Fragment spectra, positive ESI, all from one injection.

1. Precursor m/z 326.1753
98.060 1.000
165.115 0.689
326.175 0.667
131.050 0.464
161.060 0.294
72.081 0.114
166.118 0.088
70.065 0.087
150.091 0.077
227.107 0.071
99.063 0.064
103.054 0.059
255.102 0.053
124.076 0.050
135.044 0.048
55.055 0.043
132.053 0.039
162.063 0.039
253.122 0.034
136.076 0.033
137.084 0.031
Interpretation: Ion formula C20H24NO3+; adduct and structure open. Likely class: Benzodioxoles. Confidence 1.00. RT 303 s.
Fragment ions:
- 55.055 = C4H7+
- 70.065 = C4H8N+
- 72.081 = C4H10N+
- 98.060 = C5H8NO+
- 103.054 = C8H7+
- 124.076 = C7H10NO+
- 131.050 = C9H7O+
- 135.044 = C8H7O2+
- 150.091 = C9H12NO+
- 161.060 = C10H9O2+
- 165.115 = C10H15NO+•
- 227.107 = C15H15O2+
- 255.102 = C16H15O3+
- 326.175 = C20H24NO3+ precursor

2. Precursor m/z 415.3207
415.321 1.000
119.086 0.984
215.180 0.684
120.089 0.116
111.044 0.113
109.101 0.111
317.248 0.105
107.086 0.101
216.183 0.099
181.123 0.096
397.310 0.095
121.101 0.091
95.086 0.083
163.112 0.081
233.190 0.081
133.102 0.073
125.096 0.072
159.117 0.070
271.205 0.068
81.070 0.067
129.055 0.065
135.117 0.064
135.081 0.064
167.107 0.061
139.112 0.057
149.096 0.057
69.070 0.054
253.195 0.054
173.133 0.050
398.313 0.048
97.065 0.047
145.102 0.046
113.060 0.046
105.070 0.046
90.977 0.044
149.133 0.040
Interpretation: Ion formula C27H43O3+; adduct and structure open. Confidence 1.00. RT 282 s.
Fragment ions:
- 69.070 = C5H9+
- 81.070 = C6H9+
- 95.086 = C7H11+
- 97.065 = C6H9O+
- 105.070 = C8H9+
- 107.086 = C8H11+
- 109.101 = C8H13+
- 111.044 = C6H7O2+
- 113.060 = C6H9O2+
- 119.086 = C9H11+
- 121.101 = C9H13+
- 125.096 = C8H13O+
- 129.055 = C6H9O3+
- 133.102 = C10H13+
- 135.081 = C9H11O+
- 135.117 = C10H15+
- 139.112 = C9H15O+
- 145.102 = C11H13+
- 149.096 = C10H13O+
- 149.133 = C11H17+
- 159.117 = C12H15+
- 163.112 = C11H15O+
- 167.107 = C10H15O2+
- 173.133 = C13H17+
- 181.123 = C11H17O2+
- 215.180 = C16H23+
- 233.190 = C16H25O+
- 253.195 = C19H25+
- 271.205 = C19H27O+
- 317.248 = C21H33O2+
- 397.310 = C27H41O2+
- 415.321 = C27H43O3+ precursor

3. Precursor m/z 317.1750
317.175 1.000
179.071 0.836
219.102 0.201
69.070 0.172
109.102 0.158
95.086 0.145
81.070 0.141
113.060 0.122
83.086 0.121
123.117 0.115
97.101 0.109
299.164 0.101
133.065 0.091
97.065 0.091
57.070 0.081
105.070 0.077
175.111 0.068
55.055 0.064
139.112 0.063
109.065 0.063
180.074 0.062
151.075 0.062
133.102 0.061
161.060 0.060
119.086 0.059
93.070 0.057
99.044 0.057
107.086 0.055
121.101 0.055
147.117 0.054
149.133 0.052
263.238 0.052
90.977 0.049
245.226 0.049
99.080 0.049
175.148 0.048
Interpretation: Ion formula C19H25O4+; adduct and structure open. Confidence 0.99. RT 275 s.
Fragment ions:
- 55.055 = C4H7+
- 57.070 = C4H9+
- 69.070 = C5H9+
- 81.070 = C6H9+
- 83.086 = C6H11+
- 93.070 = C7H9+
- 95.086 = C7H11+
- 97.065 = C6H9O+
- 97.101 = C7H13+
- 99.044 = C5H7O2+
- 99.080 = C6H11O+
- 105.070 = C8H9+
- 107.086 = C8H11+
- 109.065 = C7H9O+
- 109.102 = C8H13+
- 113.060 = C6H9O2+
- 119.086 = C9H11+
- 121.101 = C9H13+
- 123.117 = C9H15+
- 133.065 = C9H9O+
- 133.102 = C10H13+
- 139.112 = C9H15O+
- 147.117 = C11H15+
- 149.133 = C11H17+
- 151.075 = C9H11O2+
- 161.060 = C10H9O2+
- 175.111 = C12H15O+
- 175.148 = C13H19+
- 179.071 = C10H11O3+
- 219.102 = C13H15O3+
- 299.164 = C19H23O3+
- 317.175 = C19H25O4+ precursor

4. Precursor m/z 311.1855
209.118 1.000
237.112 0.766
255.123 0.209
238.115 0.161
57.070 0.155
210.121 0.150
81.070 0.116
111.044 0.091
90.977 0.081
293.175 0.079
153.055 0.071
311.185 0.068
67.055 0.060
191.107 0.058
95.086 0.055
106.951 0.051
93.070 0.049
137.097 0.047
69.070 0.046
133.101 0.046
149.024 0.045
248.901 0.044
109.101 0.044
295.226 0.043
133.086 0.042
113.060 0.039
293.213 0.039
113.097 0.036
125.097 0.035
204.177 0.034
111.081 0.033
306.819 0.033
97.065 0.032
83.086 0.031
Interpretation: Tentative composition C17H27O5+. Confidence 0.89. RT 273 s.
Fragment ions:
- 57.070 = C4H9+
- 67.055 = C5H7+
- 69.070 = C5H9+
- 81.070 = C6H9+
- 93.070 = C7H9+
- 95.086 = C7H11+
- 109.101 = C8H13+
- 111.044 = C6H7O2+
- 133.101 = C10H13+
- 137.097 = C9H13O+
- 149.024 = C8H5O3+
- 153.055 = C8H9O3+
- 191.107 = C12H15O2+
- 209.118 = C12H17O3+
- 237.112 = C13H17O4+
- 255.123 = C13H19O5+
- 293.175 = C17H25O4+
- 311.185 = C17H27O5+ precursor

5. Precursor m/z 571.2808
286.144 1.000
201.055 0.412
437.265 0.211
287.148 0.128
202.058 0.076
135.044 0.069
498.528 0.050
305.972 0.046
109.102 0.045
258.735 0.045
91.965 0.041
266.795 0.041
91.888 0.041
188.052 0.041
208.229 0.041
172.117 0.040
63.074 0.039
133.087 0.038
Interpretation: Ion formula C34H39N2O6+; adduct and structure open. Confidence 1.00. RT 278 s.
Fragment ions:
- 109.102 = C8H13+
- 135.044 = C8H7O2+
- 201.055 = C12H9O3+
- 286.144 = C17H20NO3+

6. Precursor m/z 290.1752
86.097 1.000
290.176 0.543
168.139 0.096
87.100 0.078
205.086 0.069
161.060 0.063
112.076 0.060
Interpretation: [M+H]+, C17H23NO3, O=C(CCCCc1ccc2c(c1)OCO2)N1CCCCC1, Tetrahydropiperine [level 2]. Compound class: Organoheterocyclic compounds > Benzodioxoles. RT 281 s.
Fragment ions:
- 86.097 = C5H12N+
- 112.076 = C6H10NO+
- 161.060 = C10H9O2+
- 168.139 = C10H18NO+
- 205.086 = C12H13O3+
- 290.176 = C17H24NO3+ precursor

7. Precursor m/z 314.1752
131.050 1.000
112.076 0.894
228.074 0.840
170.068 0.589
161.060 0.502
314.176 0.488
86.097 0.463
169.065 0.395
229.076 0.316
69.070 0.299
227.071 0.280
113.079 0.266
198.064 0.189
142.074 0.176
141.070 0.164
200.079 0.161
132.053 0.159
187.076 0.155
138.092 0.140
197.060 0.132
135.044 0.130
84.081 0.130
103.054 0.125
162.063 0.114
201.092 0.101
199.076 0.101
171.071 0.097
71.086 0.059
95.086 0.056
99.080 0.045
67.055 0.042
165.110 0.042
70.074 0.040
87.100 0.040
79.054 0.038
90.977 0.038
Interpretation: Ion formula C19H24NO3+; adduct and structure open. Likely class: Benzodioxoles. Confidence 0.96. RT 299 s.
Fragment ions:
- 67.055 = C5H7+
- 69.070 = C5H9+
- 71.086 = C5H11+
- 84.081 = C5H10N+
- 86.097 = C5H12N+
- 95.086 = C7H11+
- 99.080 = C6H11O+
- 103.054 = C8H7+
- 112.076 = C6H10NO+
- 131.050 = C9H7O+
- 135.044 = C8H7O2+
- 138.092 = C8H12NO+
- 141.070 = C11H9+
- 161.060 = C10H9O2+
- 169.065 = C12H9O+
- 187.076 = C12H11O2+
- 197.060 = C13H9O2+
- 199.076 = C13H11O2+
- 201.092 = C13H13O2+
- 227.071 = C14H11O3+
- 314.176 = C19H24NO3+ precursor

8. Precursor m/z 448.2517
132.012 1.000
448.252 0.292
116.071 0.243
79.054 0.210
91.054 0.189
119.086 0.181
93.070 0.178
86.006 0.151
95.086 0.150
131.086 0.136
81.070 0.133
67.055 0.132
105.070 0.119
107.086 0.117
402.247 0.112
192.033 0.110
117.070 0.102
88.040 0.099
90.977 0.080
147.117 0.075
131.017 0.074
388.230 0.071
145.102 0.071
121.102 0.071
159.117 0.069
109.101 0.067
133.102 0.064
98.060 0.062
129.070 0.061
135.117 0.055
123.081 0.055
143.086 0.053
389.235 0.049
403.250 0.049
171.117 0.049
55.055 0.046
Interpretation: Formula only (level 4): C25H37NO4S, [M+H]+. RT 293 s.
Fragment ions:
- 55.055 = C4H7+
- 67.055 = C5H7+
- 79.054 = C6H7+
- 81.070 = C6H9+
- 86.006 = C3H4NS+
- 88.040 = C3H6NO2+
- 91.054 = C7H7+
- 93.070 = C7H9+
- 95.086 = C7H11+
- 98.060 = C5H8NO+
- 105.070 = C8H9+
- 107.086 = C8H11+
- 109.101 = C8H13+
- 116.071 = C5H10NO2+
- 117.070 = C9H9+
- 119.086 = C9H11+
- 121.102 = C9H13+
- 123.081 = C8H11O+
- 129.070 = C10H9+
- 131.017 = C5H7O2S+
- 131.086 = C10H11+
- 132.012 = C4H6NO2S+
- 133.102 = C10H13+
- 135.117 = C10H15+
- 143.086 = C11H11+
- 145.102 = C11H13+
- 147.117 = C11H15+
- 159.117 = C12H15+
- 171.117 = C13H15+
- 192.033 = C6H10NO4S+
- 388.230 = C23H34NO2S+
- 402.247 = C24H36NO2S+
- 448.252 = C25H38NO4S+ precursor
